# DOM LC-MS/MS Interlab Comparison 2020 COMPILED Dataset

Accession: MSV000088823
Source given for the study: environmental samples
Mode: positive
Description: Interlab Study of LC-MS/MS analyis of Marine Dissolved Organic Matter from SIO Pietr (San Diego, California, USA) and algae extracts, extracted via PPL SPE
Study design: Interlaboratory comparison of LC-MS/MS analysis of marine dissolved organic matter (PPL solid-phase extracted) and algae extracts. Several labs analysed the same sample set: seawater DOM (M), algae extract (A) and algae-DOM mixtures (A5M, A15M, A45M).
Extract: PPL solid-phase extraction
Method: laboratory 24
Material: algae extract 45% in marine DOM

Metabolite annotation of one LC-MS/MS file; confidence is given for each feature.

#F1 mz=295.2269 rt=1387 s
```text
57.070 = 1819 "C4H9+"
69.070 = 1442 "C5H9+"
79.054 = 1420 "C6H7+"
81.070 = 2210 "C6H9+"
85.065 = 2083 "C5H9O+"
91.055 = 1535 "C7H7+"
93.070 = 1667 "C7H9+"
95.086 = 2399 "C7H11+"
109.101 = 3545 "C8H13+"
121.101 = 2603 "C9H13+"
131.086 = 1809 "C10H11+"
133.101 = 1996 "C10H13+"
135.117 = 2268 "C10H15+"
139.111 = 1943 "C9H15O+"
147.117 = 2790 "C11H15+"
149.024 = 1693
161.133 = 1549 "C12H17+"
179.144 = 4854 "C12H19O+"
213.784 = 1657
221.155 = 1834
221.820 = 2280
245.191 = 1952 "C17H25O+"
263.201 = 8721 "C17H27O2+"
277.216 = 3035 "C18H29O2+"
295.228 = 10000 "precursor"
```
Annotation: Ion formula C18H31O3+; adduct and structure open. Estimated probability 1.00.

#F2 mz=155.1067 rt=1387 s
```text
54.058 = 320
55.055 = 501 "C4H7+"
58.949 = 359
67.054 = 2598 "C5H7+"
68.997 = 537 "C3HO2+"
71.013 = 1105 "C3H3O2+"
71.049 = 1071 "C4H7O+"
81.070 = 3110 "C6H9+"
83.086 = 550 "C6H11+"
85.065 = 380 "C5H9O+"
91.054 = 366 "C7H7+"
93.070 = 964 "C7H9+"
95.049 = 795 "C6H7O+"
95.086 = 3899 "C7H11+"
99.044 = 944 "C5H7O2+"
109.101 = 5884 "C8H13+"
111.081 = 440 "C7H11O+"
113.060 = 1240 "C6H9O2+"
115.978 = 426
127.075 = 753 "C7H11O2+"
127.112 = 600 "C8H15O+"
137.060 = 376
137.096 = 1588 "C9H13O+"
137.133 = 1235
155.107 = 10000 "precursor"
```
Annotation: Ion formula C9H15O2+; adduct and structure open. Estimated probability 1.00.

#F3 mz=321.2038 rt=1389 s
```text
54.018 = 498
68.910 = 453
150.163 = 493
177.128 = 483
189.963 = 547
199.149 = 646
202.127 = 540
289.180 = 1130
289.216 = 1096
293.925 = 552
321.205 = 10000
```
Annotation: No annotation.

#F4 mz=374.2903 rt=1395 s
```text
95.086 = 437 "C7H11+"
121.101 = 648 "C9H13+"
123.117 = 473 "C9H15+"
149.133 = 459 "C11H17+"
181.122 = 411 "C11H17O2+"
216.987 = 750
216.999 = 1118
223.206 = 1665 "C15H27O+"
229.196 = 456
247.206 = 400 "C17H27O+"
265.217 = 1537 "C17H29O2+"
275.201 = 1565 "C18H27O2+"
279.232 = 583 "C18H31O2+"
293.211 = 8262 "C18H29O3+"
297.243 = 840 "C18H33O3+"
311.222 = 10000 "C18H31O4+"
325.238 = 1792 "C19H33O4+"
```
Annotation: Likely formula C20H36O5 ([M+NH4]+, ion C20H40NO5+). Estimated probability 0.96.

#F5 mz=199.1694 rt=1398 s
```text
55.055 = 668 "C4H7+"
69.070 = 6387 "C5H9+"
111.117 = 10000 "C8H15+"
149.133 = 431 "C11H17+"
```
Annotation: Ion formula C12H23O2+; adduct and structure open. Estimated probability 1.00.
Structure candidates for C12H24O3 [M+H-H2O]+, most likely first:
- CC(C)C(=O)OCC(C)(C)C(O)C(C)C (16%)
- something else (84%)

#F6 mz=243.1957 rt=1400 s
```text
55.055 = 982 "C4H7+"
67.054 = 1752 "C5H7+"
69.070 = 1952 "C5H9+"
81.070 = 2834 "C6H9+"
83.086 = 3557 "C6H11+"
93.070 = 1182 "C7H9+"
95.086 = 9478 "C7H11+"
97.065 = 1153 "C6H9O+"
97.101 = 2483 "C7H13+"
107.086 = 947 "C8H11+"
109.101 = 6963 "C8H13+"
111.081 = 1008 "C7H11O+"
119.086 = 2428 "C9H11+"
121.101 = 715 "C9H13+"
123.080 = 674 "C8H11O+"
123.117 = 1016 "C9H15+"
133.101 = 3430 "C10H13+"
137.096 = 1205
147.117 = 1927 "C11H15+"
149.133 = 1323 "C11H17+"
151.112 = 635
151.148 = 2074 "C11H19+"
165.164 = 659 "C12H21+"
175.148 = 10000 "C13H19+"
183.174 = 840 "C12H23O+"
193.159 = 4878 "C13H21O+"
211.170 = 2008 "C13H23O2+"
229.180 = 1660 "C13H25O3+"
```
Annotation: Likely formula C14H26O3 ([M+H]+, ion C14H27O3+). Estimated probability 0.97.
Structure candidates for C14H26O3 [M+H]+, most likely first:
- methyl 8-oxotridecanoate, CCCCCC(=O)CCCCCCC(=O)OC (9%)
- methyl 12-oxotridecanoate, COC(=O)CCCCCCCCCCC(C)=O (4%)
- methyl 9-oxotridecanoate, CCCCC(=O)CCCCCCCC(=O)OC (4%)
- something else (83%)

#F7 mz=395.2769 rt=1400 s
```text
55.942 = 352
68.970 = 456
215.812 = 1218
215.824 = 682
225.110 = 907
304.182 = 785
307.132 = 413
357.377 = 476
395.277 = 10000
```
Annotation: Unassigned.

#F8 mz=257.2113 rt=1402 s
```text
55.055 = 953 "C4H7+"
57.070 = 1895 "C4H9+"
69.070 = 2413 "C5H9+"
77.945 = 892
81.070 = 2636 "C6H9+"
89.000 = 959
93.070 = 1382 "C7H9+"
95.086 = 4254 "C7H11+"
97.101 = 1852 "C7H13+"
103.040 = 990
109.101 = 4719 "C8H13+"
118.055 = 1066
123.117 = 2736 "C9H15+"
133.101 = 1556 "C10H13+"
147.117 = 1615
165.164 = 10000 "C12H21+"
175.148 = 2016 "C13H19+"
179.180 = 2028 "C13H23+"
179.846 = 1084
181.196 = 1068 "C13H25+"
189.164 = 2751 "C14H21+"
197.190 = 5098 "C13H25O+"
197.243 = 1127
207.175 = 4371 "C14H23O+"
225.185 = 8478 "C14H25O2+"
232.259 = 987
240.801 = 1127
```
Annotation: Likely formula C15H28O3 ([M+H]+, ion C15H29O3+). Estimated probability 0.90.

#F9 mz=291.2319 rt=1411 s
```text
67.032 = 536
79.054 = 839 "C6H7+"
93.070 = 1768 "C7H9+"
95.085 = 922 "C7H11+"
107.086 = 1747 "C8H11+"
109.101 = 967 "C8H13+"
121.101 = 2556 "C9H13+"
132.001 = 775
133.102 = 1500 "C10H13+"
135.117 = 3074 "C10H15+"
147.117 = 1417 "C11H15+"
149.132 = 1243 "C11H17+"
161.133 = 931 "C12H17+"
163.148 = 1311 "C12H19+"
215.966 = 666
259.170 = 970
259.206 = 1567 "C18H27O+"
291.232 = 10000 "precursor"
```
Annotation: Ion formula C19H31O2+; adduct and structure open. Estimated probability 1.00.

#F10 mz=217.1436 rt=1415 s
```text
67.054 = 1443 "C5H7+"
69.070 = 900 "C5H9+"
81.070 = 2175 "C6H9+"
83.085 = 1498 "C6H11+"
91.054 = 1510 "C7H7+"
93.070 = 2356 "C7H9+"
95.086 = 1654 "C7H11+"
97.101 = 4643 "C7H13+"
105.070 = 1221 "C8H9+"
107.086 = 3133 "C8H11+"
109.101 = 1387 "C8H13+"
111.044 = 885 "C6H7O2+"
119.086 = 2799 "C9H11+"
121.101 = 3755 "C9H13+"
125.096 = 10000 "C8H13O+"
133.101 = 4723 "C10H13+"
135.081 = 2097 "C9H11O+"
135.117 = 3490 "C10H15+"
139.112 = 1585 "C9H15O+"
147.117 = 3721
153.091 = 2859 "C9H13O2+"
155.070 = 2265 "C8H11O3+"
157.122 = 1482 "C9H17O2+"
161.133 = 4391
173.081 = 2842 "C8H13O4+"
175.148 = 1413
203.128 = 9466 "C10H19O4+"
217.144 = 1198 "precursor"
```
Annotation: Likely formula C11H20O4 ([M+H]+, ion C11H21O4+). Estimated probability 0.91.

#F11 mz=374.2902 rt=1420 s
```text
103.988 = 438
111.044 = 662 "C6H7O2+"
123.117 = 419 "C9H15+"
135.117 = 492 "C10H15+"
194.187 = 402
219.212 = 457
229.948 = 478
237.221 = 880 "C16H29O+"
247.206 = 507 "C17H27O+"
265.217 = 1508 "C17H29O2+"
275.200 = 944 "C18H27O2+"
293.211 = 4624 "C18H29O3+"
311.222 = 10000 "C18H31O4+"
325.238 = 1826 "C19H33O4+"
351.655 = 500
```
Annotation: Ion formula C20H40NO5+; adduct and structure open. Estimated probability 1.00.

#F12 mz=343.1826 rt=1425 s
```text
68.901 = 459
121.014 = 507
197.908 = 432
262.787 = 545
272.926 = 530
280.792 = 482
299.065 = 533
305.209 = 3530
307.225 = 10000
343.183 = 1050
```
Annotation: Unknown.

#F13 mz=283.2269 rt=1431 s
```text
67.054 = 5034 "C5H7+"
79.054 = 1687 "C6H7+"
81.070 = 7183 "C6H9+"
93.070 = 4089 "C7H9+"
95.086 = 7070 "C7H11+"
107.086 = 4646 "C8H11+"
109.101 = 3877 "C8H13+"
119.086 = 1810 "C9H11+"
121.101 = 6523 "C9H13+"
123.117 = 3438 "C9H15+"
131.086 = 2537 "C10H11+"
133.101 = 1586 "C10H13+"
135.081 = 1798 "C9H11O+"
135.117 = 5020 "C10H15+"
137.133 = 2549 "C10H17+"
145.101 = 2593 "C11H13+"
149.096 = 6157 "C10H13O+"
149.133 = 5239 "C11H17+"
159.117 = 1984
163.112 = 3394
173.133 = 1954
191.180 = 7432 "C14H23+"
195.139 = 1592 "C12H19O2+"
205.195 = 3064 "C15H25+"
215.180 = 9683 "C16H23+"
233.190 = 10000 "C16H25O+"
251.201 = 3845 "C16H27O2+"
265.217 = 5225 "C17H29O2+"
```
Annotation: Ion formula C17H31O3+; adduct and structure open. Estimated probability 0.99.

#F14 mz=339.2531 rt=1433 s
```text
67.054 = 1511 "C5H7+"
69.070 = 2639 "C5H9+"
81.033 = 1199 "C5H5O+"
81.070 = 2983 "C6H9+"
83.086 = 1865 "C6H11+"
93.070 = 1388 "C7H9+"
95.049 = 2629 "C6H7O+"
95.086 = 5400 "C7H11+"
105.070 = 1414 "C8H9+"
123.080 = 5889 "C8H11O+"
133.101 = 1796 "C10H13+"
135.117 = 1215 "C10H15+"
141.091 = 1755 "C8H13O2+"
149.096 = 1570 "C10H13O+"
151.075 = 2058 "C9H11O2+"
151.112 = 6030 "C10H15O+"
155.107 = 2117 "C9H15O2+"
159.117 = 1332 "C12H15+"
163.112 = 2449 "C11H15O+"
177.128 = 1638 "C12H17O+"
187.133 = 2451 "C10H19O3+"
189.112 = 1285 "C9H17O4+"
229.195 = 1863 "C17H25+"
247.206 = 1228 "C17H27O+"
257.190 = 1711 "C18H25O+"
275.201 = 8828 "C18H27O2+"
307.227 = 10000 "C19H31O3+"
339.251 = 1890 "precursor"
```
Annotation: Likely formula C20H34O4 ([M+H]+, ion C20H35O4+). Estimated probability 0.94.

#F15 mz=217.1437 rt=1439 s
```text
53.989 = 582
55.055 = 1102 "C4H7+"
60.920 = 596
69.070 = 1413 "C5H9+"
79.054 = 603 "C6H7+"
81.070 = 1238 "C6H9+"
95.086 = 703 "C7H11+"
97.101 = 5635 "C7H13+"
109.101 = 896 "C8H13+"
111.044 = 1194 "C6H7O2+"
121.101 = 1645 "C9H13+"
125.096 = 9564 "C8H13O+"
133.101 = 1520 "C10H13+"
135.081 = 1476 "C9H11O+"
139.112 = 1612 "C9H15O+"
147.117 = 1136
153.091 = 2648 "C9H13O2+"
155.070 = 2321 "C8H11O3+"
157.122 = 1442 "C9H17O2+"
161.133 = 956
172.067 = 669
173.081 = 3576 "C8H13O4+"
185.117 = 878 "C10H17O3+"
203.128 = 10000 "C10H19O4+"
```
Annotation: Likely formula C11H20O4 ([M+H]+, ion C11H21O4+). Estimated probability 0.92.

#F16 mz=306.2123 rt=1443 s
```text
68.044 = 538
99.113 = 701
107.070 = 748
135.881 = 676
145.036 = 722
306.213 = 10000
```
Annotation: No annotation.

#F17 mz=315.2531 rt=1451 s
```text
69.070 = 1376 "C5H9+"
81.070 = 1594 "C6H9+"
83.086 = 1391 "C6H11+"
95.085 = 3185 "C7H11+"
97.101 = 1359 "C7H13+"
109.101 = 3472 "C8H13+"
111.081 = 1140 "C7H11O+"
111.117 = 1986 "C8H15+"
119.086 = 1269 "C9H11+"
121.101 = 2529 "C9H13+"
123.117 = 10000 "C9H15+"
125.096 = 2278 "C8H13O+"
135.117 = 1726 "C10H15+"
137.096 = 1733 "C9H13O+"
139.112 = 2122 "C9H15O+"
149.133 = 2074 "C11H17+"
153.128 = 1965 "C10H17O+"
169.122 = 1611 "C10H17O2+"
205.195 = 7120 "C15H25+"
215.179 = 1248 "C16H23+"
223.206 = 8221 "C15H27O+"
233.190 = 1599 "C16H25O+"
248.175 = 1146
251.201 = 1419 "C16H27O2+"
255.232 = 6878 "C16H31O2+"
258.863 = 1149
265.216 = 3944 "C17H29O2+"
301.235 = 1168
```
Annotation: Likely formula C18H34O4 ([M+H]+, ion C18H35O4+). Estimated probability 0.98.

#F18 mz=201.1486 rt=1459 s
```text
67.054 = 2496 "C5H7+"
69.034 = 1191 "C4H5O+"
71.049 = 2448 "C4H7O+"
79.054 = 421 "C6H7+"
81.070 = 1027 "C6H9+"
91.054 = 1625 "C7H7+"
93.070 = 2177 "C7H9+"
95.086 = 6371 "C7H11+"
109.064 = 471 "C7H9O+"
109.101 = 7454 "C8H13+"
110.092 = 481
119.086 = 5527 "C9H11+"
123.117 = 1058 "C9H15+"
137.096 = 10000 "C9H13O+"
145.101 = 511
151.075 = 461
169.123 = 735 "C10H17O2+"
201.148 = 950 "precursor"
```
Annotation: Ion formula C11H21O3+; adduct and structure open. Estimated probability 1.00.

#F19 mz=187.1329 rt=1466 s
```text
67.054 = 773 "C5H7+"
71.049 = 1904 "C4H7O+"
79.054 = 507 "C6H7+"
81.070 = 3450 "C6H9+"
95.086 = 10000 "C7H11+"
109.101 = 1318 "C8H13+"
123.081 = 4932 "C8H11O+"
155.107 = 516 "C9H15O2+"
187.133 = 424 "precursor"
```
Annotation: Ion formula C10H19O3+; adduct and structure open. Estimated probability 1.00.

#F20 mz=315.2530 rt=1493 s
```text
63.945 = 1131
69.070 = 1042 "C5H9+"
81.070 = 1358 "C6H9+"
81.920 = 1092
83.086 = 2505 "C6H11+"
95.086 = 2117 "C7H11+"
97.101 = 2021 "C7H13+"
104.028 = 1183
109.101 = 2081 "C8H13+"
121.101 = 2143 "C9H13+"
123.117 = 1607 "C9H15+"
135.117 = 2693 "C10H15+"
149.133 = 1825 "C11H17+"
205.196 = 6565 "C15H25+"
219.186 = 2169
223.206 = 8555 "C15H27O+"
251.200 = 1305 "C16H27O2+"
255.232 = 10000 "C16H31O2+"
301.237 = 1617 "C17H33O4+"
```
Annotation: Likely formula C18H34O4 ([M+H]+, ion C18H35O4+). Estimated probability 0.96.

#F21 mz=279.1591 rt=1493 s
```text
64.033 = 509
67.054 = 537 "C5H7+"
81.070 = 622 "C6H9+"
89.936 = 636
93.070 = 567 "C7H9+"
94.129 = 477
95.085 = 718 "C7H11+"
123.117 = 667 "C9H15+"
149.024 = 10000 "C8H5O3+"
149.096 = 742 "C10H13O+"
158.100 = 579
233.227 = 756
279.157 = 1287 "precursor"
```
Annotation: Likely formula C16H22O4 ([M+H]+, ion C16H23O4+). Estimated probability 0.91.
Structure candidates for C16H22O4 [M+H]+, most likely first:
- Dibutyl phthalate, CCCCOC(=O)c1ccccc1C(=O)OCCCC (17%)
- Octyl hydrogen phthalate, CCCCCCCCOC(=O)c1ccccc1C(=O)O (4%)
- Diisobutyl phthalate, CC(C)COC(=O)c1ccccc1C(=O)OCC(C)C (4%)
- something else (75%)

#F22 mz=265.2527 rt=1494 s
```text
51.054 = 521
61.933 = 597
67.054 = 626 "C5H7+"
81.070 = 1851 "C6H9+"
93.070 = 1145 "C7H9+"
95.086 = 2379 "C7H11+"
97.101 = 1177 "C7H13+"
107.086 = 967 "C8H11+"
109.101 = 1497 "C8H13+"
111.080 = 978 "C7H11O+"
121.102 = 1400 "C9H13+"
123.117 = 1720 "C9H15+"
124.853 = 602
135.117 = 1818 "C10H15+"
135.141 = 648
137.133 = 1140 "C10H17+"
149.133 = 1340 "C11H17+"
163.148 = 841 "C12H19+"
191.807 = 632
215.180 = 1500
233.190 = 1365
247.242 = 3855 "C18H31+"
249.226 = 685
265.253 = 10000 "precursor"
```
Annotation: Ion formula C18H33O+; adduct and structure open. Estimated probability 1.00.
